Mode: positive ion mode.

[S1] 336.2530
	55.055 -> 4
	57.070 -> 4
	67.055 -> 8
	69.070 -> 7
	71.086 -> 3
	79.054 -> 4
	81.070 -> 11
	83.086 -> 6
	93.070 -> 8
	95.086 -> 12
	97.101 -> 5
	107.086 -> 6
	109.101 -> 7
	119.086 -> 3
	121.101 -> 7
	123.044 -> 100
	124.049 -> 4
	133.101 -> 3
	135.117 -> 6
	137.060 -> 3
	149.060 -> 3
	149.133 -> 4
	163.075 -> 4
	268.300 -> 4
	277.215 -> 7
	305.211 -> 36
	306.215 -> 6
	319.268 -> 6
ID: The ion is C20H34NO3+. RT 319 s.
Peak formulas, by exact mass: m/z 305.211 C19H29O3+ | m/z 277.215 C18H29O2+ | m/z 135.117 C10H15+ | m/z 123.044 C7H7O2+ | m/z 121.101 C9H13+ | m/z 109.101 C8H13+ | m/z 107.086 C8H11+ | m/z 97.101 C7H13+ | m/z 95.086 C7H11+ | m/z 93.070 C7H9+ | m/z 83.086 C6H11+ | m/z 81.070 C6H9+ | m/z 79.054 C6H7+ | m/z 69.070 C5H9+ | m/z 67.055 C5H7+ | m/z 55.055 C4H7+

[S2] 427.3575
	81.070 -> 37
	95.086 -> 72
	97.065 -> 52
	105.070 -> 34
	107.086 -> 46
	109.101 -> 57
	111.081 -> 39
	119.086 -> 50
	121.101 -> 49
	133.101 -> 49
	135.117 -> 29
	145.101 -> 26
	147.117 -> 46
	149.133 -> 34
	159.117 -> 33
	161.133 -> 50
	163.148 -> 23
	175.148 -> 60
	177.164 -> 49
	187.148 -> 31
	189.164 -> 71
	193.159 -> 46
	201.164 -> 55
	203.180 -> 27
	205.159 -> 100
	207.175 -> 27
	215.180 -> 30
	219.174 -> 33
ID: The ion is C29H47O2+. Likely class: Prenol lipids. RT 319 s.
Peak formulas, by exact mass: m/z 219.174 C15H23O+ | m/z 215.180 C16H23+ | m/z 207.175 C14H23O+ | m/z 205.159 C14H21O+ | m/z 203.180 C15H23+ | m/z 201.164 C15H21+ | m/z 193.159 C13H21O+ | m/z 189.164 C14H21+ | m/z 187.148 C14H19+ | m/z 177.164 C13H21+ | m/z 175.148 C13H19+ | m/z 163.148 C12H19+ | m/z 161.133 C12H17+ | m/z 159.117 C12H15+ | m/z 149.133 C11H17+ | m/z 147.117 C11H15+ | m/z 145.101 C11H13+ | m/z 135.117 C10H15+ | m/z 133.101 C10H13+ | m/z 121.101 C9H13+ | m/z 119.086 C9H11+ | m/z 111.081 C7H11O+ | m/z 109.101 C8H13+ | m/z 107.086 C8H11+ | m/z 105.070 C8H9+ | m/z 97.065 C6H9O+ | m/z 95.086 C7H11+ | m/z 81.070 C6H9+

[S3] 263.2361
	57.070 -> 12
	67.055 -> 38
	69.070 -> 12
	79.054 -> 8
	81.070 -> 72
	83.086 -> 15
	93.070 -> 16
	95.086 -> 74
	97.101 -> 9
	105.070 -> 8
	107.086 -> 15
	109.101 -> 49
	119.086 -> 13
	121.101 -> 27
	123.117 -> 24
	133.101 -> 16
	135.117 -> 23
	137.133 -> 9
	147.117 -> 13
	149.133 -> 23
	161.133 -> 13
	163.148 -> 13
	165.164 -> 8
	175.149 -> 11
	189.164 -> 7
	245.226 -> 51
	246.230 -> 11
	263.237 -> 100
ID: The ion is C18H31O+. Likely class: Fatty Acyls. RT 320 s.
Peak formulas, by exact mass: m/z 263.237 C18H31O+ (precursor) | m/z 245.226 C18H29+ | m/z 189.164 C14H21+ | m/z 175.149 C13H19+ | m/z 165.164 C12H21+ | m/z 163.148 C12H19+ | m/z 161.133 C12H17+ | m/z 149.133 C11H17+ | m/z 147.117 C11H15+ | m/z 137.133 C10H17+ | m/z 135.117 C10H15+ | m/z 133.101 C10H13+ | m/z 123.117 C9H15+ | m/z 121.101 C9H13+ | m/z 119.086 C9H11+ | m/z 109.101 C8H13+ | m/z 107.086 C8H11+ | m/z 105.070 C8H9+ | m/z 97.101 C7H13+ | m/z 95.086 C7H11+ | m/z 93.070 C7H9+ | m/z 83.086 C6H11+ | m/z 81.070 C6H9+ | m/z 79.054 C6H7+ | m/z 69.070 C5H9+ | m/z 67.055 C5H7+ | m/z 57.070 C4H9+

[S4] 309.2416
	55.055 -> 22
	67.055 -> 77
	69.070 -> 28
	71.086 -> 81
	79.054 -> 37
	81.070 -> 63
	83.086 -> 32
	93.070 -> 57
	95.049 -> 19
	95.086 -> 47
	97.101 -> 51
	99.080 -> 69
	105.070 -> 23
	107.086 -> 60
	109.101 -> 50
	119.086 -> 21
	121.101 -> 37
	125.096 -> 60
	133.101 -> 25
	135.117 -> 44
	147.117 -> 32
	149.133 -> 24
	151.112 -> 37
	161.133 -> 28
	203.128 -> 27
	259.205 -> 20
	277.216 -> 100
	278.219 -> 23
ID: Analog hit: FA 18:1;O methyl ester | [M+H-H2O]+ | delta +13.9793 | +O -H2. That gives C19H33O3+. Suggests CH2 oxidized to a carbonyl. The scaffold is a hypothesis. RT 320 s.
Peak formulas, by exact mass: m/z 277.216 C18H29O2+ | m/z 259.205 C18H27O+ | m/z 161.133 C12H17+ | m/z 151.112 C10H15O+ | m/z 149.133 C11H17+ | m/z 147.117 C11H15+ | m/z 135.117 C10H15+ | m/z 133.101 C10H13+ | m/z 125.096 C8H13O+ | m/z 121.101 C9H13+ | m/z 119.086 C9H11+ | m/z 109.101 C8H13+ | m/z 107.086 C8H11+ | m/z 105.070 C8H9+ | m/z 99.080 C6H11O+ | m/z 97.101 C7H13+ | m/z 95.086 C7H11+ | m/z 95.049 C6H7O+ | m/z 93.070 C7H9+ | m/z 83.086 C6H11+ | m/z 81.070 C6H9+ | m/z 79.054 C6H7+ | m/z 71.086 C5H11+ | m/z 69.070 C5H9+ | m/z 67.055 C5H7+ | m/z 55.055 C4H7+

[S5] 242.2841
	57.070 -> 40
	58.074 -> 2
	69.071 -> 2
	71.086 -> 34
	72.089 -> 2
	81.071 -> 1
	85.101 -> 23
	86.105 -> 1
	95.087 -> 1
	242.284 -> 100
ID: The ion is C16H36N+. Likely class: Organonitrogen compounds. RT 321 s.
Peak formulas, by exact mass: m/z 242.284 C16H36N+ (precursor) | m/z 85.101 C6H13+ | m/z 71.086 C5H11+ | m/z 57.070 C4H9+

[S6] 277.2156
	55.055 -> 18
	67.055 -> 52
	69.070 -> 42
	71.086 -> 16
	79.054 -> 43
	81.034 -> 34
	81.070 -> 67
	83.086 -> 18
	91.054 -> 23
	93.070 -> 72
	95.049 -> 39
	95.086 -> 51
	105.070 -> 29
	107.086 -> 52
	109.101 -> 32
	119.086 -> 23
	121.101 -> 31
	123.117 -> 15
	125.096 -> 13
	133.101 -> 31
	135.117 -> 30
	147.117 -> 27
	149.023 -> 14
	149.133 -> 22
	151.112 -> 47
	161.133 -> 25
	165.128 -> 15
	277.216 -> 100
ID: The ion is C18H29O2+. May be an in-source fragment of S4. RT 322 s.
Peak formulas, by exact mass: m/z 277.216 C18H29O2+ (precursor) | m/z 165.128 C11H17O+ | m/z 161.133 C12H17+ | m/z 151.112 C10H15O+ | m/z 149.133 C11H17+ | m/z 147.117 C11H15+ | m/z 135.117 C10H15+ | m/z 133.101 C10H13+ | m/z 125.096 C8H13O+ | m/z 123.117 C9H15+ | m/z 121.101 C9H13+ | m/z 119.086 C9H11+ | m/z 109.101 C8H13+ | m/z 107.086 C8H11+ | m/z 105.070 C8H9+ | m/z 95.086 C7H11+ | m/z 95.049 C6H7O+ | m/z 93.070 C7H9+ | m/z 91.054 C7H7+ | m/z 83.086 C6H11+ | m/z 81.070 C6H9+ | m/z 81.034 C5H5O+ | m/z 79.054 C6H7+ | m/z 71.086 C5H11+ | m/z 69.070 C5H9+ | m/z 67.055 C5H7+ | m/z 55.055 C4H7+

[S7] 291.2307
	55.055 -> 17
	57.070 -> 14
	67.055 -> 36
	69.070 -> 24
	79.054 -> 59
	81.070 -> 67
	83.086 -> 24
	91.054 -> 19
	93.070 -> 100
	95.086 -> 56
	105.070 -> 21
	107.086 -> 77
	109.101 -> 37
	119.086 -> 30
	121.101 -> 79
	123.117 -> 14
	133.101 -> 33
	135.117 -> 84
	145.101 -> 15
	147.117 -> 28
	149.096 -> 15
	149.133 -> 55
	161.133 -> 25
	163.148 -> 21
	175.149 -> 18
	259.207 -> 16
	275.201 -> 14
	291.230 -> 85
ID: The ion is C19H31O2+. Likely class: Fatty Acyls. RT 324 s.
Peak formulas, by exact mass: m/z 291.230 C19H31O2+ (precursor) | m/z 275.201 C18H27O2+ | m/z 259.207 C18H27O+ | m/z 175.149 C13H19+ | m/z 163.148 C12H19+ | m/z 161.133 C12H17+ | m/z 149.133 C11H17+ | m/z 149.096 C10H13O+ | m/z 147.117 C11H15+ | m/z 145.101 C11H13+ | m/z 135.117 C10H15+ | m/z 133.101 C10H13+ | m/z 123.117 C9H15+ | m/z 121.101 C9H13+ | m/z 119.086 C9H11+ | m/z 109.101 C8H13+ | m/z 107.086 C8H11+ | m/z 105.070 C8H9+ | m/z 95.086 C7H11+ | m/z 93.070 C7H9+ | m/z 91.054 C7H7+ | m/z 83.086 C6H11+ | m/z 81.070 C6H9+ | m/z 79.054 C6H7+ | m/z 69.070 C5H9+ | m/z 67.055 C5H7+ | m/z 57.070 C4H9+ | m/z 55.055 C4H7+

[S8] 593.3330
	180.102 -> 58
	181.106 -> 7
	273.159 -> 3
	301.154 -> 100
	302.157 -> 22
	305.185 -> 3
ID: The ion is C33H45N4O6+. Likely class: Tetrapyrroles and derivatives. RT 325 s.
Peak formulas, by exact mass: m/z 301.154 C17H21N2O3+ | m/z 180.102 C10H14NO2+

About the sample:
Organism or sample type: Mus musculus
Instrument: Q-Exactive
Preparation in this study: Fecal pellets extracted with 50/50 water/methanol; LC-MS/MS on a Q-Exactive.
This injection: material: feces; dose: 8 weeks; medium: high-fat diet; setting: In chamber; extract: 50/50 water/methanol; genotype: LDLR knockout; cage: 1; treatment: intermittent hypoxia (IHH); time: collection 1; latitude and longitude as deposited: 32.84 N, 117.26 W
Dataset: Mouse Fecal Metabolites
